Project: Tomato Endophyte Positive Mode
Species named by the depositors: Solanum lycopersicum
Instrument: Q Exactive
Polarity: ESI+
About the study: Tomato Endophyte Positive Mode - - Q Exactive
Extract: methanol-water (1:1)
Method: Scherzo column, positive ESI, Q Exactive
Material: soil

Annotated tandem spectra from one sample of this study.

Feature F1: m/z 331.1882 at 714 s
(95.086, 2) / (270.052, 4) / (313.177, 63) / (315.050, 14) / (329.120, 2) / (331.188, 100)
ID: Likely formula C18H28O4 ([M+Na]+, ion C18H28NaO4+).
Structure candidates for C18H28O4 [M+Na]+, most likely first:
  5% CCC=CCC1=C(CCCCCCCC(=O)O)CC(O)C1=O
  3% 9-A1-PhytoP, CCC1C=CC(=O)C1C=CC(O)CCCCCCCC(=O)O
  3% CCC(O)C=CC1C=CC(=O)C1CCCCCCCC(=O)O
  89% none of these
Peak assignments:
  m/z 313.177 C18H26NaO3+ (H2O lost)
  m/z 331.188 C18H28NaO4+ (precursor)

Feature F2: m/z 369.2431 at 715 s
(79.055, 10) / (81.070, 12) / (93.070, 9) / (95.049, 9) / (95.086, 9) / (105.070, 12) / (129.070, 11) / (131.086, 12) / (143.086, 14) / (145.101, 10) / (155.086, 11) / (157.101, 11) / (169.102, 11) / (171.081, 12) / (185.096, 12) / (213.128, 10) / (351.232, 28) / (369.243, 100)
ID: The ion is C24H33O3+.
Peak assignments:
  m/z 79.055 C6H7+
  m/z 81.070 C6H9+
  m/z 93.070 C7H9+
  m/z 95.049 C6H7O+
  m/z 95.086 C7H11+
  m/z 105.070 C8H9+
  m/z 129.070 C10H9+
  m/z 131.086 C10H11+
  m/z 143.086 C11H11+
  m/z 145.101 C11H13+
  m/z 155.086 C12H11+
  m/z 157.101 C12H13+
  m/z 169.102 C13H13+
  m/z 171.081 C12H11O+
  m/z 185.096 C13H13O+
  m/z 213.128 C15H17O+
  m/z 351.232 C24H31O2+ (H2O lost)
  m/z 369.243 C24H33O3+ (precursor)

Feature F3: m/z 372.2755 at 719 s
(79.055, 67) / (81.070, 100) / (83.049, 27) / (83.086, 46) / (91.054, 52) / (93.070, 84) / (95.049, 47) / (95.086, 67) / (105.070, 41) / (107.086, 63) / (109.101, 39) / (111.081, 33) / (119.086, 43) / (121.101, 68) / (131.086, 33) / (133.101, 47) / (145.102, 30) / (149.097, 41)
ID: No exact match. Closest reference: MG 18:3 ([M+NH4]+ 370.2952), shifted by +1.9793 (+O -CH2). 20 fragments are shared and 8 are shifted. Ion C20H38NO5+, neutral C20H34O5. Treat the relationship as a lead only.
Peak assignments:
  m/z 79.055 C6H7+
  m/z 81.070 C6H9+
  m/z 83.049 C5H7O+
  m/z 83.086 C6H11+
  m/z 91.054 C7H7+
  m/z 93.070 C7H9+
  m/z 95.049 C6H7O+
  m/z 95.086 C7H11+
  m/z 105.070 C8H9+
  m/z 107.086 C8H11+
  m/z 109.101 C8H13+
  m/z 111.081 C7H11O+
  m/z 119.086 C9H11+
  m/z 121.101 C9H13+
  m/z 131.086 C10H11+
  m/z 133.101 C10H13+
  m/z 145.102 C11H13+
  m/z 149.097 C10H13O+

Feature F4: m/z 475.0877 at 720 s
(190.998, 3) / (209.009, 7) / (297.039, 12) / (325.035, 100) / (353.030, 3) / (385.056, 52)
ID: The ion is C22H19O12+.
Peak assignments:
  m/z 209.009 C9H5O6+
  m/z 297.039 C16H9O6+
  m/z 325.035 C17H9O7+
  m/z 385.056 C19H13O9+ (C3H6O3 lost)

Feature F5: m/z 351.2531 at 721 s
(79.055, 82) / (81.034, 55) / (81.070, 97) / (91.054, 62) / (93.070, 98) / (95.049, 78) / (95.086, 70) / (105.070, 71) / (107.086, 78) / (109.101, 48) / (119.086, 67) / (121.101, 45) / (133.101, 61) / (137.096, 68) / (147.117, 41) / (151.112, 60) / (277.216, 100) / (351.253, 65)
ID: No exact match. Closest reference: FA 18:3;O ([M+H]+ 295.2268), shifted by +56.0262 (+C3H4O). (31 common, 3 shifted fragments) Likely C21H34O4, observed as [M+H]+. Treat the relationship as a lead only.
Peak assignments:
  m/z 79.055 C6H7+
  m/z 81.034 C5H5O+
  m/z 81.070 C6H9+
  m/z 91.054 C7H7+
  m/z 93.070 C7H9+
  m/z 95.049 C6H7O+
  m/z 95.086 C7H11+
  m/z 105.070 C8H9+
  m/z 107.086 C8H11+
  m/z 109.101 C8H13+
  m/z 119.086 C9H11+
  m/z 121.101 C9H13+
  m/z 133.101 C10H13+
  m/z 137.096 C9H13O+
  m/z 147.117 C11H15+
  m/z 151.112 C10H15O+
  m/z 277.216 C18H29O2+ (C3H6O2 lost)
  m/z 351.253 C21H35O4+ (precursor)

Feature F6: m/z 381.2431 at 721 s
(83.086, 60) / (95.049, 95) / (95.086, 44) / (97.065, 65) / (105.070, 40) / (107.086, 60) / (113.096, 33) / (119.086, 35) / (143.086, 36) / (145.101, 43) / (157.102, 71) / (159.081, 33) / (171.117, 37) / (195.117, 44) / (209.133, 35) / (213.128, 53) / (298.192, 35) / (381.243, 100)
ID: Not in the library, but it fragments like Drospirenone (CC12CCC(=O)C=C1C1CC1C1C2CCC2(C)C1C1CC1C21CCC(=O)O1) offset by +14.0157 = +CH2. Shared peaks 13, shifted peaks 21. Formula C25H32O3, [M+H]+. The scaffold is a hypothesis.
Peak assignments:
  m/z 83.086 C6H11+
  m/z 95.049 C6H7O+
  m/z 95.086 C7H11+
  m/z 97.065 C6H9O+
  m/z 105.070 C8H9+
  m/z 107.086 C8H11+
  m/z 119.086 C9H11+
  m/z 143.086 C11H11+
  m/z 145.101 C11H13+
  m/z 157.102 C12H13+
  m/z 159.081 C11H11O+
  m/z 171.117 C13H15+
  m/z 195.117 C15H15+
  m/z 209.133 C16H17+
  m/z 381.243 C25H33O3+ (precursor)

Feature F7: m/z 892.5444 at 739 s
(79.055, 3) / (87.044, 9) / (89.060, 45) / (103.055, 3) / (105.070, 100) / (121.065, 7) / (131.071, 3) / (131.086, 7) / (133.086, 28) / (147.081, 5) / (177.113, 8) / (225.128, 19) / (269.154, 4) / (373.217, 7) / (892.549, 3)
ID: Likely formula C48H74O14 ([M+NH4]+, ion C48H78NO14+). Class: Benzene and substituted derivatives.
Structure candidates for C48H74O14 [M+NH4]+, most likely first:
  30% CC(c1ccccc1)c1ccc(OCCOCCOCCOCCOCCOCCOCCOCCOCCOCCOCCOCCOCCO)c(C(C)c2ccccc2)c1
  70% none of these
Peak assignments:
  m/z 87.044 C4H7O2+
  m/z 105.070 C8H9+
  m/z 121.065 C8H9O+
  m/z 131.086 C10H11+
  m/z 147.081 C10H11O+
  m/z 225.128 C16H17O+
  m/z 373.217 C26H29O2+
  m/z 892.549 C48H78NO14+ (precursor)

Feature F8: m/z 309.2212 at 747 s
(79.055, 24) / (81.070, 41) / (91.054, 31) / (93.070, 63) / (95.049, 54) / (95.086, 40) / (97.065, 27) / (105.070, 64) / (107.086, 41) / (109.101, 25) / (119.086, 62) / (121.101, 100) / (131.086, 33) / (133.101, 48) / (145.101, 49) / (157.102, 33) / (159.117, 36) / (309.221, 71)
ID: The ion is C22H29O+.
Structure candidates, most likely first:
  19% CC(C=CC=C(C)C=CC1C(C)=CC(O)CC1(C)C)=CC=CC=O as [M+H-H2O]+
  11% CC(C=CC=C(C)C=CC=CC1=C(C)C=CCC1(C)C)=CC=O as [M+H]+
  4% 2,6,11,15-tetramethyloctadeca-2,4,6,8,10,12,14,16-octaenal, CC=CC(C)=CC=CC(C)=CC=CC=C(C)C=CC=C(C)C=O as [M+H]+
  66% none of these
Peak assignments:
  m/z 79.055 C6H7+
  m/z 81.070 C6H9+
  m/z 91.054 C7H7+
  m/z 93.070 C7H9+
  m/z 95.049 C6H7O+
  m/z 95.086 C7H11+
  m/z 97.065 C6H9O+
  m/z 105.070 C8H9+
  m/z 107.086 C8H11+
  m/z 109.101 C8H13+
  m/z 119.086 C9H11+
  m/z 121.101 C9H13+
  m/z 131.086 C10H11+
  m/z 133.101 C10H13+
  m/z 145.101 C11H13+
  m/z 157.102 C12H13+
  m/z 159.117 C12H15+
  m/z 309.221 C22H29O+ (precursor)

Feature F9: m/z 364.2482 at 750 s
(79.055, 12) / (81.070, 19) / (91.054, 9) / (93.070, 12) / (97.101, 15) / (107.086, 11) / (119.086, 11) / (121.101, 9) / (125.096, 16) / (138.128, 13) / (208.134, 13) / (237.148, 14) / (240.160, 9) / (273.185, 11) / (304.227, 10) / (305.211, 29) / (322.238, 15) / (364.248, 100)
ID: The ion is C21H34NO4+.
Peak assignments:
  m/z 79.055 C6H7+
  m/z 81.070 C6H9+
  m/z 91.054 C7H7+
  m/z 93.070 C7H9+
  m/z 97.101 C7H13+
  m/z 107.086 C8H11+
  m/z 119.086 C9H11+
  m/z 121.101 C9H13+
  m/z 125.096 C8H13O+
  m/z 138.128 C9H16N+
  m/z 208.134 C12H18NO2+
  m/z 237.148 C14H21O3+
  m/z 240.160 C13H22NO3+
  m/z 273.185 C18H25O2+ (C3H9NO2 lost)
  m/z 304.227 C19H30NO2+ (C2H4O2 lost)
  m/z 305.211 C19H29O3+ (C2H5NO lost)
  m/z 322.238 C19H32NO3+ (C2H2O lost)
  m/z 364.248 C21H34NO4+ (precursor)

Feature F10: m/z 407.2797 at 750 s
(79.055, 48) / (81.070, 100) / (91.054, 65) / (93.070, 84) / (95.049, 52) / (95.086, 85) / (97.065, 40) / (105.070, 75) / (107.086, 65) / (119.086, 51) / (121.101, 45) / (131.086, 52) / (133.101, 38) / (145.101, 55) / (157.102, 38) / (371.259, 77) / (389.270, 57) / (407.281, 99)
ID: The ion is C24H39O5+.
Peak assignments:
  m/z 79.055 C6H7+
  m/z 81.070 C6H9+
  m/z 91.054 C7H7+
  m/z 93.070 C7H9+
  m/z 95.049 C6H7O+
  m/z 95.086 C7H11+
  m/z 97.065 C6H9O+
  m/z 105.070 C8H9+
  m/z 107.086 C8H11+
  m/z 119.086 C9H11+
  m/z 121.101 C9H13+
  m/z 131.086 C10H11+
  m/z 133.101 C10H13+
  m/z 145.101 C11H13+
  m/z 157.102 C12H13+
  m/z 371.259 C24H35O3+ (2 H2O lost)
  m/z 389.270 C24H37O4+ (H2O lost)
  m/z 407.281 C24H39O5+ (precursor)

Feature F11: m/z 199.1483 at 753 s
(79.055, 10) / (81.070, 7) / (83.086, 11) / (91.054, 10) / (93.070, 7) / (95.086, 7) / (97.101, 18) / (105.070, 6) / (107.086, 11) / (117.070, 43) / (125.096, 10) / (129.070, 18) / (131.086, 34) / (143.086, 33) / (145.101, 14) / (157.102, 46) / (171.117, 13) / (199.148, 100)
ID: The ion is C15H19+.
Peak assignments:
  m/z 79.055 C6H7+
  m/z 81.070 C6H9+
  m/z 83.086 C6H11+
  m/z 91.054 C7H7+
  m/z 93.070 C7H9+
  m/z 95.086 C7H11+
  m/z 97.101 C7H13+
  m/z 105.070 C8H9+ (C7H10 lost)
  m/z 107.086 C8H11+ (C7H8 lost)
  m/z 117.070 C9H9+ (C6H10 lost)
  m/z 129.070 C10H9+ (C5H10 lost)
  m/z 131.086 C10H11+ (C5H8 lost)
  m/z 143.086 C11H11+ (C4H8 lost)
  m/z 145.101 C11H13+ (C4H6 lost)
  m/z 157.102 C12H13+ (C3H6 lost)
  m/z 171.117 C13H15+ (C2H4 lost)
  m/z 199.148 C15H19+ (precursor)

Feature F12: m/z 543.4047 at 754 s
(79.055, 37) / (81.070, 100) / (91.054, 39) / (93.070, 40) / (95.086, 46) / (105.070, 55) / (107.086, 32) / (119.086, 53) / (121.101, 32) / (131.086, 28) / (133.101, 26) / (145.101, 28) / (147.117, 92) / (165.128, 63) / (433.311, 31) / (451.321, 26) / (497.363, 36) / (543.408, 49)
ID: The ion is C34H55O5+.
Peak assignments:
  m/z 79.055 C6H7+
  m/z 81.070 C6H9+
  m/z 91.054 C7H7+
  m/z 93.070 C7H9+
  m/z 95.086 C7H11+
  m/z 105.070 C8H9+
  m/z 107.086 C8H11+
  m/z 119.086 C9H11+
  m/z 121.101 C9H13+
  m/z 131.086 C10H11+
  m/z 133.101 C10H13+
  m/z 145.101 C11H13+
  m/z 147.117 C11H15+
  m/z 165.128 C11H17O+
  m/z 497.363 C32H49O4+ (C2H6O lost)
  m/z 543.408 C34H55O5+ (precursor)

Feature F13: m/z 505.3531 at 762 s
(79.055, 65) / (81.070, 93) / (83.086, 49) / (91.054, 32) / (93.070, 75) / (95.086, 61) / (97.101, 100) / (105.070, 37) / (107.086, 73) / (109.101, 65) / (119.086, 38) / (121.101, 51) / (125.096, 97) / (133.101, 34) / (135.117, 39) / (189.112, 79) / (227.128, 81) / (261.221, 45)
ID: The ion is C30H49O6+.
Peak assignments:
  m/z 79.055 C6H7+
  m/z 81.070 C6H9+
  m/z 83.086 C6H11+
  m/z 91.054 C7H7+
  m/z 93.070 C7H9+
  m/z 95.086 C7H11+
  m/z 97.101 C7H13+
  m/z 105.070 C8H9+
  m/z 107.086 C8H11+
  m/z 109.101 C8H13+
  m/z 119.086 C9H11+
  m/z 121.101 C9H13+
  m/z 125.096 C8H13O+
  m/z 133.101 C10H13+
  m/z 135.117 C10H15+
  m/z 189.112 C9H17O4+
  m/z 227.128 C12H19O4+
  m/z 261.221 C18H29O+

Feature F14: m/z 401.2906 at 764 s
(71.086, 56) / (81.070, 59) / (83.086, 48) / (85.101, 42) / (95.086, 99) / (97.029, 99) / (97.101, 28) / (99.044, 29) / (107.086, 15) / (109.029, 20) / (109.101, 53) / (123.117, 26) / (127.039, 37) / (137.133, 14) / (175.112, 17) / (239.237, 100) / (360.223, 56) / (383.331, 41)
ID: The ion is C22H41O6+.
Peak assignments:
  m/z 71.086 C5H11+
  m/z 81.070 C6H9+
  m/z 83.086 C6H11+
  m/z 85.101 C6H13+
  m/z 95.086 C7H11+
  m/z 97.029 C5H5O2+
  m/z 97.101 C7H13+
  m/z 99.044 C5H7O2+
  m/z 107.086 C8H11+
  m/z 109.029 C6H5O2+
  m/z 109.101 C8H13+
  m/z 123.117 C9H15+
  m/z 127.039 C6H7O3+
  m/z 137.133 C10H17+
  m/z 175.112 C12H15O+
  m/z 239.237 C16H31O+

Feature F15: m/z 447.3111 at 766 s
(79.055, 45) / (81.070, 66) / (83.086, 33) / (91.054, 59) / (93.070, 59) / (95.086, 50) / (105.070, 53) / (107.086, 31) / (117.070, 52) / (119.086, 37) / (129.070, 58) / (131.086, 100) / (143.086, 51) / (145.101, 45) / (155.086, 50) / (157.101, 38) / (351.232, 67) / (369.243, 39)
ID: The ion is C27H43O5+.
Peak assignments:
  m/z 79.055 C6H7+
  m/z 81.070 C6H9+
  m/z 83.086 C6H11+
  m/z 91.054 C7H7+
  m/z 93.070 C7H9+
  m/z 95.086 C7H11+
  m/z 105.070 C8H9+
  m/z 107.086 C8H11+
  m/z 117.070 C9H9+
  m/z 119.086 C9H11+
  m/z 129.070 C10H9+
  m/z 131.086 C10H11+
  m/z 143.086 C11H11+
  m/z 145.101 C11H13+
  m/z 155.086 C12H11+
  m/z 157.101 C12H13+
  m/z 351.232 C24H31O2+ (C3H12O3 lost)
  m/z 369.243 C24H33O3+ (C3H10O2 lost)

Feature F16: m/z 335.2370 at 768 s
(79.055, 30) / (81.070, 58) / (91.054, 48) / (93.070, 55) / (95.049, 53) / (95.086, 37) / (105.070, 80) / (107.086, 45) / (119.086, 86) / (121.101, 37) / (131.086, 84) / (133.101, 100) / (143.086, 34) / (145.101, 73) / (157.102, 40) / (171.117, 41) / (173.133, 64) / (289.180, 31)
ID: Best ion formula, uncertain: C24H31O+.
Peak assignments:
  m/z 79.055 C6H7+
  m/z 81.070 C6H9+
  m/z 91.054 C7H7+
  m/z 93.070 C7H9+
  m/z 95.049 C6H7O+
  m/z 95.086 C7H11+
  m/z 105.070 C8H9+
  m/z 107.086 C8H11+
  m/z 119.086 C9H11+
  m/z 121.101 C9H13+
  m/z 131.086 C10H11+
  m/z 133.101 C10H13+
  m/z 143.086 C11H11+
  m/z 145.101 C11H13+
  m/z 157.102 C12H13+
  m/z 171.117 C13H15+
  m/z 173.133 C13H17+

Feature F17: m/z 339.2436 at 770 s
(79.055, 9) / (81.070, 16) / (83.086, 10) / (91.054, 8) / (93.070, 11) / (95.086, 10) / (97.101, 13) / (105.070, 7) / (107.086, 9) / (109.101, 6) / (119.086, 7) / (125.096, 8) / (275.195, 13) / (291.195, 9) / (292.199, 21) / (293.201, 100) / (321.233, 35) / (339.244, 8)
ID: Best ion formula, uncertain: C22H31N2O+.
Structure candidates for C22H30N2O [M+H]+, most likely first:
  27% CC12CCC(O)CC1=CCC1C2CCC2(C)C(n3ccnc3)=CCC12
  10% CC12CCC(O)CC1=CCC1C2CCC2(C)C(c3ccn[nH]3)=CCC12
  5% CC12CCC(O)CC1=CCC1C2CCC2(C)C(c3cnc[nH]3)=CCC12
  4% CC12CCC(O)CC1=CCC1C2CCC2(C)C(n3cccn3)=CCC12
  54% none of these
Peak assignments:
  m/z 79.055 C6H7+
  m/z 81.070 C6H9+
  m/z 83.086 C6H11+
  m/z 91.054 C7H7+
  m/z 93.070 C7H9+
  m/z 95.086 C7H11+
  m/z 97.101 C7H13+
  m/z 105.070 C8H9+
  m/z 107.086 C8H11+
  m/z 109.101 C8H13+
  m/z 119.086 C9H11+
  m/z 125.096 C8H13O+
  m/z 293.201 C20H25N2+ (C2H6O lost)
  m/z 321.233 C22H29N2+ (H2O lost)
  m/z 339.244 C22H31N2O+ (precursor)

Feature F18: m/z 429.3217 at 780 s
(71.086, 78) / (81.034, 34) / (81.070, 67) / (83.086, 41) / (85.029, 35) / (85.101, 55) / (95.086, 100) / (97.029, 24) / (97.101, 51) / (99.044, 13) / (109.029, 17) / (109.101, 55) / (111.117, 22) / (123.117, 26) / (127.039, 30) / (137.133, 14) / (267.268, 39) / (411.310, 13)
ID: The ion is C24H45O6+.
Peak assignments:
  m/z 71.086 C5H11+
  m/z 81.034 C5H5O+
  m/z 81.070 C6H9+
  m/z 83.086 C6H11+
  m/z 85.029 C4H5O2+
  m/z 85.101 C6H13+
  m/z 95.086 C7H11+
  m/z 97.029 C5H5O2+
  m/z 97.101 C7H13+
  m/z 99.044 C5H7O2+
  m/z 109.029 C6H5O2+
  m/z 109.101 C8H13+
  m/z 111.117 C8H15+
  m/z 123.117 C9H15+
  m/z 127.039 C6H7O3+
  m/z 137.133 C10H17+
  m/z 267.268 C18H35O+
  m/z 411.310 C24H43O5+ (H2O lost)

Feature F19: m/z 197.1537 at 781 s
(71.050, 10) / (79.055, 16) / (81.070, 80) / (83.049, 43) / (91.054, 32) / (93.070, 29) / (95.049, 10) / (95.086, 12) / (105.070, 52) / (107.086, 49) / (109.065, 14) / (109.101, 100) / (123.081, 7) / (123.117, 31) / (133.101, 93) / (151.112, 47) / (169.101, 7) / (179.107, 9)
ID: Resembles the [M+H-H2O]+ spectrum of 3-hydroxy-4-decenoic acid (CCCCCC=CC(O)CC(=O)O, m/z 169.1223); the precursor differs by +C2H4. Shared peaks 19, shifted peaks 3. That gives C12H21O2+. Reads as C2H4 more (chain two carbons longer, or two methyls). The link is tentative.
Peak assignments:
  m/z 71.050 C4H7O+
  m/z 79.055 C6H7+
  m/z 81.070 C6H9+
  m/z 83.049 C5H7O+
  m/z 91.054 C7H7+
  m/z 93.070 C7H9+
  m/z 95.049 C6H7O+
  m/z 95.086 C7H11+
  m/z 105.070 C8H9+ (C4H12O2 lost)
  m/z 107.086 C8H11+ (C4H10O2 lost)
  m/z 109.065 C7H9O+ (C5H12O lost)
  m/z 109.101 C8H13+ (C4H8O2 lost)
  m/z 123.081 C8H11O+ (C4H10O lost)
  m/z 123.117 C9H15+ (C3H6O2 lost)
  m/z 133.101 C10H13+ (C2H8O2 lost)
  m/z 151.112 C10H15O+ (C2H6O lost)

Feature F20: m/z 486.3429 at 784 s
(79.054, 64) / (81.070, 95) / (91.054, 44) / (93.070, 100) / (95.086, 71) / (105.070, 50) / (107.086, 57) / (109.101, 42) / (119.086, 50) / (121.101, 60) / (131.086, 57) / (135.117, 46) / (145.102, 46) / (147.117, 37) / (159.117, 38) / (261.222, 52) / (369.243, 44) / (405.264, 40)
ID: Likely formula C26H44O7 ([M+NH4]+, ion C26H48NO7+).
Structure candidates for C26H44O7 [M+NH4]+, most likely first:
  48% CCC=CCC=CCC=CCCCCCCCC(=O)OCC1OC(OCC)C(O)C(O)C1O
  52% none of these
Peak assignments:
  m/z 79.054 C6H7+
  m/z 81.070 C6H9+
  m/z 91.054 C7H7+
  m/z 93.070 C7H9+
  m/z 95.086 C7H11+
  m/z 105.070 C8H9+
  m/z 107.086 C8H11+
  m/z 109.101 C8H13+
  m/z 119.086 C9H11+
  m/z 121.101 C9H13+
  m/z 131.086 C10H11+
  m/z 135.117 C10H15+
  m/z 145.102 C11H13+
  m/z 147.117 C11H15+
  m/z 159.117 C12H15+
  m/z 261.222 C18H29O+
  m/z 369.243 C24H33O3+
  m/z 405.264 C24H37O5+ (C2H11NO2 lost)

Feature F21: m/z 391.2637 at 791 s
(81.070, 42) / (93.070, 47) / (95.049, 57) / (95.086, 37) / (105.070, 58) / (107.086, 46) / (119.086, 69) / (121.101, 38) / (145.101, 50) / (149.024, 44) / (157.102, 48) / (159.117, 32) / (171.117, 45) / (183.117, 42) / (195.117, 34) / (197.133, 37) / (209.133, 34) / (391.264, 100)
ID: Best ion formula, uncertain: C27H35O2+.
Peak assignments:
  m/z 81.070 C6H9+
  m/z 93.070 C7H9+
  m/z 95.049 C6H7O+
  m/z 95.086 C7H11+
  m/z 105.070 C8H9+
  m/z 107.086 C8H11+
  m/z 119.086 C9H11+
  m/z 121.101 C9H13+
  m/z 145.101 C11H13+
  m/z 157.102 C12H13+
  m/z 159.117 C12H15+
  m/z 171.117 C13H15+
  m/z 183.117 C14H15+
  m/z 195.117 C15H15+
  m/z 197.133 C15H17+
  m/z 209.133 C16H17+
  m/z 391.264 C27H35O2+ (precursor)

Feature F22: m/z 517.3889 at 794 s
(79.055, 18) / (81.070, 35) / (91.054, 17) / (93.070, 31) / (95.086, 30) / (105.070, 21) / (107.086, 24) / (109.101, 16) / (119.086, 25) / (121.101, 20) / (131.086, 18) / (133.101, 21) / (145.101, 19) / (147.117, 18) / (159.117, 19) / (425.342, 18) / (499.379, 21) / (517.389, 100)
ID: The ion is C32H53O5+.
Peak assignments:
  m/z 79.055 C6H7+
  m/z 81.070 C6H9+
  m/z 91.054 C7H7+
  m/z 93.070 C7H9+
  m/z 95.086 C7H11+
  m/z 105.070 C8H9+
  m/z 107.086 C8H11+
  m/z 109.101 C8H13+
  m/z 119.086 C9H11+
  m/z 121.101 C9H13+
  m/z 131.086 C10H11+
  m/z 133.101 C10H13+
  m/z 145.101 C11H13+
  m/z 147.117 C11H15+
  m/z 159.117 C12H15+
  m/z 425.342 C29H45O2+ (C3H8O3 lost)
  m/z 499.379 C32H51O4+ (H2O lost)
  m/z 517.389 C32H53O5+ (precursor)

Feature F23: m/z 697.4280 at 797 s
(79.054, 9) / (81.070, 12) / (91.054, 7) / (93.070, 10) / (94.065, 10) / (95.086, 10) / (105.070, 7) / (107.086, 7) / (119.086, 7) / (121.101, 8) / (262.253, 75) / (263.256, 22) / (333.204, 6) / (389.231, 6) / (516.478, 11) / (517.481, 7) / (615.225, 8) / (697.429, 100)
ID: Level 4: C34H62BrFN8O | [M+H]+.
Peak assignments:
  m/z 81.070 C6H9+
  m/z 91.054 C7H7+
  m/z 93.070 C7H9+
  m/z 94.065 C6H8N+
  m/z 95.086 C7H11+
  m/z 105.070 C8H9+
  m/z 107.086 C8H11+
  m/z 119.086 C9H11+
  m/z 121.101 C9H13+
  m/z 262.253 C18H32N+
  m/z 516.478 C27H59FN7O+
  m/z 697.429 C34H63BrFN8O+ (precursor)

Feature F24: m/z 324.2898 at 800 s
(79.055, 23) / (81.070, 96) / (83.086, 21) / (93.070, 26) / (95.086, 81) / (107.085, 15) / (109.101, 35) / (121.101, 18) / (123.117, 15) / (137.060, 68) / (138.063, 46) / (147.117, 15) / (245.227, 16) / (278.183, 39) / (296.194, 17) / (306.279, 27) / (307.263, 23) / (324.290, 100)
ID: Likely formula C20H37NO2 ([M+H]+, ion C20H38NO2+).
Peak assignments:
  m/z 79.055 C6H7+
  m/z 81.070 C6H9+
  m/z 83.086 C6H11+
  m/z 93.070 C7H9+
  m/z 95.086 C7H11+
  m/z 107.085 C8H11+
  m/z 109.101 C8H13+
  m/z 121.101 C9H13+
  m/z 123.117 C9H15+
  m/z 137.060 C8H9O2+
  m/z 147.117 C11H15+
  m/z 245.227 C18H29+ (C2H9NO2 lost)
  m/z 306.279 C20H36NO+ (H2O lost)
  m/z 307.263 C20H35O2+ (NH3 lost)
  m/z 324.290 C20H38NO2+ (precursor)

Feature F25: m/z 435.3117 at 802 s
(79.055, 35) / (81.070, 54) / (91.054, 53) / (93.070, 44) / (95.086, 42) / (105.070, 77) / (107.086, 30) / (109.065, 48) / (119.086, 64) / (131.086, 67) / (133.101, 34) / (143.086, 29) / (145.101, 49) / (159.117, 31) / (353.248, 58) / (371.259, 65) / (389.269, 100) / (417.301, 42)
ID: The ion is C26H43O5+.
Peak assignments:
  m/z 79.055 C6H7+
  m/z 81.070 C6H9+
  m/z 91.054 C7H7+
  m/z 93.070 C7H9+
  m/z 95.086 C7H11+
  m/z 105.070 C8H9+
  m/z 107.086 C8H11+
  m/z 109.065 C7H9O+
  m/z 119.086 C9H11+
  m/z 131.086 C10H11+
  m/z 133.101 C10H13+
  m/z 143.086 C11H11+
  m/z 145.101 C11H13+
  m/z 159.117 C12H15+
  m/z 353.248 C24H33O2+ (C2H10O3 lost)
  m/z 371.259 C24H35O3+ (C2H8O2 lost)
  m/z 389.269 C24H37O4+ (C2H6O lost)
  m/z 417.301 C26H41O4+ (H2O lost)

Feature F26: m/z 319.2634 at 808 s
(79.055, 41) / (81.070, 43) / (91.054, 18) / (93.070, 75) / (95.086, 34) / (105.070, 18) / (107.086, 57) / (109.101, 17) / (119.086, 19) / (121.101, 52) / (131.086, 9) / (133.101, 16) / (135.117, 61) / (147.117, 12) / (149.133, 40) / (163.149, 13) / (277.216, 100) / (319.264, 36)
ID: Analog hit: FA 18:3;O | [M+H-H2O]+ | delta +42.0470 | +C3H6. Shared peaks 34, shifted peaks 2. That gives C21H35O2+. Suggests C3H6 more (longer chain). The formula is firmer than the structure.
Peak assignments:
  m/z 79.055 C6H7+
  m/z 81.070 C6H9+
  m/z 91.054 C7H7+
  m/z 93.070 C7H9+
  m/z 95.086 C7H11+
  m/z 105.070 C8H9+
  m/z 107.086 C8H11+
  m/z 109.101 C8H13+
  m/z 119.086 C9H11+
  m/z 121.101 C9H13+
  m/z 131.086 C10H11+
  m/z 133.101 C10H13+
  m/z 135.117 C10H15+
  m/z 147.117 C11H15+
  m/z 149.133 C11H17+
  m/z 163.149 C12H19+
  m/z 277.216 C18H29O2+ (C3H6 lost)
  m/z 319.264 C21H35O2+ (precursor)

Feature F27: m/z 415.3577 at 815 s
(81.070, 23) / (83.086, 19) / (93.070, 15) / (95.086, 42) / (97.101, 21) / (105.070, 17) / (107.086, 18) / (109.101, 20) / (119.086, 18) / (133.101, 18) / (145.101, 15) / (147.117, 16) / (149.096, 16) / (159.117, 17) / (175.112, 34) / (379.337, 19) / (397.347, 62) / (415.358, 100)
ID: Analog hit: cholestan-6-oxo-3,5-diol (LMST01010126) | CC(C)CCCC(C)C1CCC2C3CC(=O)C4(O)CC(O)CCC4(C)C3CCC12C | [M+H-H2O]+ | delta +14.0157 | +CH2. (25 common, 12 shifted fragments) Ion formula C28H47O2+. Most simply one more CH2 (methylated form or homolog), position undetermined. The scaffold is a hypothesis.
Peak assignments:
  m/z 81.070 C6H9+
  m/z 83.086 C6H11+
  m/z 93.070 C7H9+
  m/z 95.086 C7H11+
  m/z 97.101 C7H13+
  m/z 105.070 C8H9+
  m/z 107.086 C8H11+
  m/z 109.101 C8H13+
  m/z 119.086 C9H11+
  m/z 133.101 C10H13+
  m/z 145.101 C11H13+
  m/z 147.117 C11H15+
  m/z 149.096 C10H13O+
  m/z 159.117 C12H15+
  m/z 175.112 C12H15O+
  m/z 379.337 C28H43+ (2 H2O lost)
  m/z 397.347 C28H45O+ (H2O lost)
  m/z 415.358 C28H47O2+ (precursor)

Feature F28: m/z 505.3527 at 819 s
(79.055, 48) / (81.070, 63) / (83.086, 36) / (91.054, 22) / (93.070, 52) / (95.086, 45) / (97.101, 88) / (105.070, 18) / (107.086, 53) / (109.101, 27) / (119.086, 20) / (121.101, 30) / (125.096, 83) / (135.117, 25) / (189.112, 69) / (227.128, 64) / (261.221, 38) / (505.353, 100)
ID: The ion is C30H49O6+.
Peak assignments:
  m/z 79.055 C6H7+
  m/z 81.070 C6H9+
  m/z 83.086 C6H11+
  m/z 91.054 C7H7+
  m/z 93.070 C7H9+
  m/z 95.086 C7H11+
  m/z 97.101 C7H13+
  m/z 105.070 C8H9+
  m/z 107.086 C8H11+
  m/z 109.101 C8H13+
  m/z 119.086 C9H11+
  m/z 121.101 C9H13+
  m/z 125.096 C8H13O+
  m/z 135.117 C10H15+
  m/z 189.112 C9H17O4+
  m/z 227.128 C12H19O4+
  m/z 261.221 C18H29O+
  m/z 505.353 C30H49O6+ (precursor)

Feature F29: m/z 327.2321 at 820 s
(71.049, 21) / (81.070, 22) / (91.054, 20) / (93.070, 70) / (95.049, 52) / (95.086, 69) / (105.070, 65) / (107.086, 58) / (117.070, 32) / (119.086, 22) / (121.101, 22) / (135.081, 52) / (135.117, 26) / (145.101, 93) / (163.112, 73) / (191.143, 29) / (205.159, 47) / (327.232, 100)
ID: Likely formula C22H30O2 ([M+H]+, ion C22H31O2+).
Peak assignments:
  m/z 71.049 C4H7O+
  m/z 81.070 C6H9+
  m/z 91.054 C7H7+
  m/z 93.070 C7H9+
  m/z 95.049 C6H7O+
  m/z 95.086 C7H11+
  m/z 105.070 C8H9+
  m/z 107.086 C8H11+
  m/z 117.070 C9H9+
  m/z 119.086 C9H11+
  m/z 121.101 C9H13+
  m/z 135.081 C9H11O+
  m/z 135.117 C10H15+
  m/z 145.101 C11H13+
  m/z 163.112 C11H15O+
  m/z 191.143 C13H19O+
  m/z 205.159 C14H21O+
  m/z 327.232 C22H31O2+ (precursor)
